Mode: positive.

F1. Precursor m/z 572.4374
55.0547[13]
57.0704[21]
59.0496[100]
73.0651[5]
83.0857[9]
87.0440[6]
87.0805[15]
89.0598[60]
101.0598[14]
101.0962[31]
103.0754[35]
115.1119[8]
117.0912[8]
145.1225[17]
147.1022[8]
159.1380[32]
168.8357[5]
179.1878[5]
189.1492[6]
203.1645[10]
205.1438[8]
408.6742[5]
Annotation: Ion C28H62NO10+, likely [M+NH4]+ of C28H58O10; structure open. Confidence 0.96. Eluted at 4.9 min.
Peak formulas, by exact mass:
  205.1438 C10H21O4+
  203.1645 C11H23O3+
  189.1492 C10H21O3+
  159.1380 C9H19O2+
  147.1022 C7H15O3+
  145.1225 C8H17O2+
  117.0912 C6H13O2+
  115.1119 C7H15O+
  103.0754 C5H11O2+
  101.0962 C6H13O+
  101.0598 C5H9O2+
  89.0598 C4H9O2+
  87.0805 C5H11O+
  87.0440 C4H7O2+
  83.0857 C6H11+
  73.0651 C4H9O+
  59.0496 C3H7O+
  57.0704 C4H9+
  55.0547 C4H7+

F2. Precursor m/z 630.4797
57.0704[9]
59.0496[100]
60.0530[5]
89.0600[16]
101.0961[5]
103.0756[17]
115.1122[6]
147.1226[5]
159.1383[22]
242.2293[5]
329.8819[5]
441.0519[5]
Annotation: Ion C31H68NO11+, likely [M+NH4]+ of C31H64O11; structure open. Class: Organooxygen compounds. Confidence 0.93. Eluted at 5.2 min.
Peak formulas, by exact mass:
  159.1383 C9H19O2+
  115.1122 C7H15O+
  103.0756 C5H11O2+
  101.0961 C6H13O+
  89.0600 C4H9O2+
  59.0496 C3H7O+
  57.0704 C4H9+

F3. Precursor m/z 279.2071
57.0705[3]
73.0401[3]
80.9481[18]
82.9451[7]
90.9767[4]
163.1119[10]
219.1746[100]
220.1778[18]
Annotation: Ion C16H27N2O2+, likely [M+H]+ of C16H26N2O2; structure open. Confidence 0.99. Eluted at 5.2 min.
Peak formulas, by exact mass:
  219.1746 C15H23O+
  163.1119 C11H15O+
Structure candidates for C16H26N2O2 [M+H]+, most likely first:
  0.30 (3,5-ditert-butyl-4-hydroxyphenyl)methylurea, CC(C)(C)c1cc(CNC(N)=O)cc(C(C)(C)C)c1O
  0.09 CN(Cc1cc(C(C)(C)C)c(O)c(C(C)(C)C)c1)N=O (in silico)
  0.61 none of these

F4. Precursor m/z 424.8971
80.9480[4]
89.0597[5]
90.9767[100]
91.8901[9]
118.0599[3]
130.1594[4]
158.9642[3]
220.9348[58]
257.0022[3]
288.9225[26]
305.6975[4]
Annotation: Not annotated. Eluted at 5.3 min.

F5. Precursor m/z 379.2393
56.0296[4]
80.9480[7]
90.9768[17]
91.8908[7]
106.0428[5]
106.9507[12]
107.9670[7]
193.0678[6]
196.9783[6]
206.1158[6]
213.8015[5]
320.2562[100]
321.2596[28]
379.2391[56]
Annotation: No confident match or formula. Eluted at 5.4 min.

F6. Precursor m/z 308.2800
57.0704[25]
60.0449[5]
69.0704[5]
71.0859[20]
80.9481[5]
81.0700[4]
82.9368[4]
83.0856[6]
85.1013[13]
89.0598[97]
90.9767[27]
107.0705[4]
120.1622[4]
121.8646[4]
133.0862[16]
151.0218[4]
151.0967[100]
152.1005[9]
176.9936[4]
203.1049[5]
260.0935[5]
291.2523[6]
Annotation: Ion C16H38NO4+, likely [M+NH4]+ of C16H34O4; structure open. Class: Organooxygen compounds. Confidence 0.97. Eluted at 5.4 min.
Peak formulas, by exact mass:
  151.0967 C6H15O4+
  85.1013 C6H13+
  83.0856 C6H11+
  81.0700 C6H9+
  71.0859 C5H11+
  69.0704 C5H9+
  57.0704 C4H9+
Structure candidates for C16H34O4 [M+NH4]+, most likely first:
  0.49 2-[2-(2-decoxyethoxy)ethoxy]ethanol, CCCCCCCCCCOCCOCCOCCO
  0.14 2-[2-[2-(8-methylnonoxy)ethoxy]ethoxy]ethanol, CC(C)CCCCCCCOCCOCCOCCO
  0.06 2-[2-[2-(3-methylnonoxy)ethoxy]ethoxy]ethanol, CCCCCCC(C)CCOCCOCCOCCO
  0.04 2-[2-[2-(7-methylnonoxy)ethoxy]ethoxy]ethanol, CCC(C)CCCCCCOCCOCCOCCO
  0.27 none of these

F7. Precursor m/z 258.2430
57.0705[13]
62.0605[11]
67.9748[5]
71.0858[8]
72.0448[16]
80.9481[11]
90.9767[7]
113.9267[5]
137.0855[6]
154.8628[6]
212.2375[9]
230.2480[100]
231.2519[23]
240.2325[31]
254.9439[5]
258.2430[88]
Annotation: Ion C15H32NO2+, likely [M+H]+ of C15H31NO2; structure open. Confidence 0.91. Eluted at 5.4 min.
Peak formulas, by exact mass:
  258.2430 precursor
  240.2325 C15H30NO+
  230.2480 C14H32NO+
  212.2375 C14H30N+
  72.0448 C3H6NO+
  71.0858 C5H11+
  62.0605 C2H8NO+
  57.0705 C4H9+
Structure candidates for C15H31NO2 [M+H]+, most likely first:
  0.20 CCCCCCCCCCCCN(C=O)CCO (in silico)
  0.80 none of these

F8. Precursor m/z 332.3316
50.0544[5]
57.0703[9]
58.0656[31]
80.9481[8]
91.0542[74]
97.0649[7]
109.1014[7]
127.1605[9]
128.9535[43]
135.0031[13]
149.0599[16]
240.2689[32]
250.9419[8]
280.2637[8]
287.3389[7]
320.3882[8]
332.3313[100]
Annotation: Benzyl-dimethyl-tetradecylammonium, CCCCCCCCCCCCCC[N+](C)(C)Cc1ccccc1 or a close isomer (C23H42N, [M]+). Class: Benzene and substituted derivatives. Confidence 0.96. Eluted at 5.6 min.
Peak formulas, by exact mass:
  332.3313 precursor
  240.2689 C16H34N+
  109.1014 C8H13+
  91.0542 C7H7+
  58.0656 C3H8N+
  57.0703 C4H9+
Structure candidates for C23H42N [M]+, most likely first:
  0.96 Benzyl-dimethyl-tetradecylammonium, CCCCCCCCCCCCCC[N+](C)(C)Cc1ccccc1
  0.04 none of these

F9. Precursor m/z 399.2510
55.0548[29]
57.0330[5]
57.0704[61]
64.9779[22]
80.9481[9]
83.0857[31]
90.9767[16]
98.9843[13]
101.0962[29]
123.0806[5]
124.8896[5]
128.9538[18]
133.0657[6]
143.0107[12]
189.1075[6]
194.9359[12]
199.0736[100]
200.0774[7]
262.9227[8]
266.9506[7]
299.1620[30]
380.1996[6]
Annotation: [M+H]+ of C18H39O7P: Tri(butoxyethyl)phosphate, CCCCOCCOP(=O)(OCCOCCCC)OCCOCCCC. Class: Organic phosphoric acids and derivatives. Confidence 0.93. Eluted at 5.6 min.
Peak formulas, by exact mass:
  299.1620 C12H28O6P+ (*OP(=O)(OCCOCCCC)OCCOCCCC)
  199.0736 C6H16O5P+
  143.0107 C2H8O5P+
  133.0657 C9H9O+
  123.0806 C8H11O+
  101.0962 C6H13O+ (*CCOCCCC)
  98.9843 H4O4P+
  83.0857 C6H11+
  57.0704 C4H9+ (*CCCC)
  57.0330 C3H5O+
  55.0548 C4H7+
Structure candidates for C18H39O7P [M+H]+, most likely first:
  0.93 Tri(butoxyethyl)phosphate, CCCCOCCOP(=O)(OCCOCCCC)OCCOCCCC
  0.07 none of these

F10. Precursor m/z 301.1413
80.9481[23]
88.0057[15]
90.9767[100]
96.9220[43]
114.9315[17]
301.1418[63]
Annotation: Unassigned. Eluted at 5.8 min.

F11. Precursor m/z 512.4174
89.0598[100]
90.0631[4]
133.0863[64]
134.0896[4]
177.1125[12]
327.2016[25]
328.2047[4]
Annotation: Ion C26H58NO8+, likely [M+NH4]+ of C26H54O8; structure open. Class: Organooxygen compounds. Confidence 0.96. Eluted at 5.9 min.
Peak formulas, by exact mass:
  327.2016 C14H31O8+
  177.1125 C8H17O4+
  133.0863 C6H13O3+
  89.0598 C4H9O2+
Structure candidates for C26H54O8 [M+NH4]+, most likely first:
  0.30 Dodecylheptaglycol, CCCCCCCCCCCCOCCOCCOCCOCCOCCOCCOCCO
  0.05 CCCCCCCCCCC(C)OCCOCCOCCOCCOCCOCCOCCO (in silico)
  0.65 none of these

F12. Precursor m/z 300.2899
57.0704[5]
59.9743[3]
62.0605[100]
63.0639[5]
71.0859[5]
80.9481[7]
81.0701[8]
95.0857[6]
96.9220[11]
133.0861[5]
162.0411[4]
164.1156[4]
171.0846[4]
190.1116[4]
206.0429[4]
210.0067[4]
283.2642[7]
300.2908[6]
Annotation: NAE 16:0, C18H37NO2, [M+H]+; N-acylethanolamine by its class-specific fragments. Branching and the place of the chain on the backbone are not determined. Eluted at 6.2 min.
Peak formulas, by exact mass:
  300.2908 precursor
  283.2642 C18H35O2+
  95.0857 C7H11+
  81.0701 C6H9+
  71.0859 C5H11+
  62.0605 C2H8NO+
  57.0704 C4H9+

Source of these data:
Organism: Homo sapiens
Instrument: Q Exactive
Material: serum
Project: U19 T1000 Serum Untargeted Metabolomics
